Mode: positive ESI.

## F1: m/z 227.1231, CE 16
114.0645; 100 (C4H8N3O+ (loss of C4H7N3O)) / 115.0679; 4
ID: The ion is C8H15N6O2+. Confidence 0.97. RT 198 s.

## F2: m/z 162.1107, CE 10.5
162.1115; 100 (C7H16NO3+ precursor) / 103.0377; 24 (C4H7O3+ (loss of C3H9N)) / 102.0898; 4 (C5H12NO+ (loss of C2H4O2)) / 160.1320; 1 / 103.0937; 1 / 104.0417; 1 / 103.0750; 1
ID: The ion is C7H16NO3+. Class: Organonitrogen compounds. Confidence 1.00. RT 424 s.

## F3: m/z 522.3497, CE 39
184.0713; 100 (C5H15NO4P+) / 104.1058; 85 (C5H14NO+) / 113.1060; 16 / 124.9981; 13 (C2H6O4P+) / 141.1000; 7 / 130.1326; 7 / 143.0800; 6 / 146.9801; 6 / 112.8947; 6 / 115.0845; 6 / 238.1090; 5 / 266.1032; 5 / 166.0610; 5 (C5H13NO3P+) / 185.0748; 4 / 105.1091; 4 / 122.9226; 4 / 313.2715; 4 / 202.0861; 4 / 519.2877; 3 / 169.0955; 3 / 155.0789; 2 / 114.8914; 2 / 127.0836; 2 / 129.1017; 2
ID: The ion is C26H53NO7P+. Confidence 1.00. RT 289 s.

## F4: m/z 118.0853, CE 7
118.0847; 100 (C5H12NO2+ precursor) / 102.0533; 99 (C4H8NO2+ (loss of CH4)) / 116.0690; 22 / 112.0379; 16 / 109.0744; 15 / 114.0636; 5 / 116.1059; 5 / 112.0730; 4 / 113.0230; 4 / 103.0556; 3 / 112.0971; 2 / 115.1204; 2
ID: The ion is C5H12NO2+. Confidence 1.00. RT 443 s.

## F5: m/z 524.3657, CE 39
104.1059; 100 (C5H14NO+) / 184.0712; 29 (C5H15NO4P+) / 113.1057; 6 / 124.9984; 5 (C2H6O4P+) / 122.9236; 5 / 105.1093; 3 / 266.1025; 3 / 206.9802; 3 / 115.0858; 3 / 146.9806; 3 / 238.1075; 2 / 143.0797; 2 / 166.0606; 2 / 112.8941; 2
ID: The ion is C26H55NO7P+. Confidence 1.00. RT 300 s.

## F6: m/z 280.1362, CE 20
216.1208; 100 (C10H18NO4+ (loss of CH2O2 + H2O)) / 244.1154; 55 (C11H18NO5+ (loss of 2 H2O)) / 262.1255; 39 (C11H20NO6+ (loss of H2O)) / 118.0846; 34 (C5H12NO2+ (loss of C6H10O5)) / 198.1105; 28 (C10H16NO3+ (loss of CH6O4)) / 130.0844; 18 (C6H12NO2+ (loss of C5H10O5)) / 135.0087; 17 / 242.0993; 15 / 161.0662; 14 / 280.1349; 14 (C11H22NO7+ precursor) / 114.0897; 14 (C6H12NO+ (loss of C5H10O6)) / 176.0716; 13 / 260.1109; 12 / 100.0735; 12 / 202.0876; 12 / 247.1092; 11 / 143.1152; 11 / 143.0563; 11 / 159.0453; 11 / 266.1013; 11 / 121.0294; 11 / 116.0691; 10 (C5H10NO2+ (loss of C6H12O5)) / 127.0370; 10 (C6H7O3+ (loss of C5H15NO4)) / 245.1185; 10 / 217.1229; 10 / 196.0944; 10 (C10H14NO3+ (loss of CH8O4)) / 128.0680; 9 / 214.1039; 9
ID: Ion C11H22NO7+, likely [M+H]+ of C11H21NO7; structure open. Confidence 0.83. RT 433 s.

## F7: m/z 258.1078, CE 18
104.1059; 100 (C5H14NO+ (loss of C3H7O5P)) / 124.9984; 26 (C2H6O4P+ (loss of C6H15NO2)) / 184.0712; 11 (C5H15NO4P+ (loss of C3H6O2)) / 258.1072; 7 (C8H21NO6P+ precursor) / 166.0607; 5 (C5H13NO3P+ (loss of C3H8O3)) / 105.1087; 5 / 132.0751; 4 / 216.1193; 2 / 198.1096; 2
ID: The ion is C8H21NO6P+. Confidence 1.00. RT 443 s.

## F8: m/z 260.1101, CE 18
216.1203; 100 (C10H18NO4+ (loss of CO2)) / 244.1151; 51 / 198.1095; 46 / 130.0841; 30 / 127.0368; 23 / 114.0898; 20 (C6H12NO+ (loss of C5H6O5)) / 100.0742; 20 (C5H10NO+ (loss of C6H8O5)) / 102.0907; 18 (C5H12NO+ (loss of C6H6O5)) / 164.9277; 18 / 118.0849; 18 (C5H12NO2+ (loss of C6H6O4)) / 110.0701; 17 / 196.0950; 16 (C10H14NO3+ (loss of CH2O2 + H2O)) / 150.0889; 15 / 112.0377; 14 (C5H6NO2+ (loss of C6H12O4)) / 217.1239; 14 / 161.0662; 13 / 143.0559; 12 / 128.0689; 11 (C6H10NO2+ (loss of C5H8O4)) / 214.1048; 11 (C10H16NO4+ (loss of CH2O2)) / 202.0869; 11 / 253.1202; 9 / 135.0087; 9 / 180.0991; 8 / 199.1140; 8 / 154.0831; 8 / 144.0997; 7 (C7H14NO2+ (loss of C4H4O4)) / 245.1181; 7 / 242.0999; 7 (C11H16NO5+ (loss of H2O))
ID: The ion is C11H18NO6+. Confidence 0.93. RT 434 s.

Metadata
Species: Homo sapiens
Acquired on: Agilent 6550 QTOF
This injection: material: follicular fluid; method: HILIC positive mode; fertility status: Control; sample source: Follicular fluid
Data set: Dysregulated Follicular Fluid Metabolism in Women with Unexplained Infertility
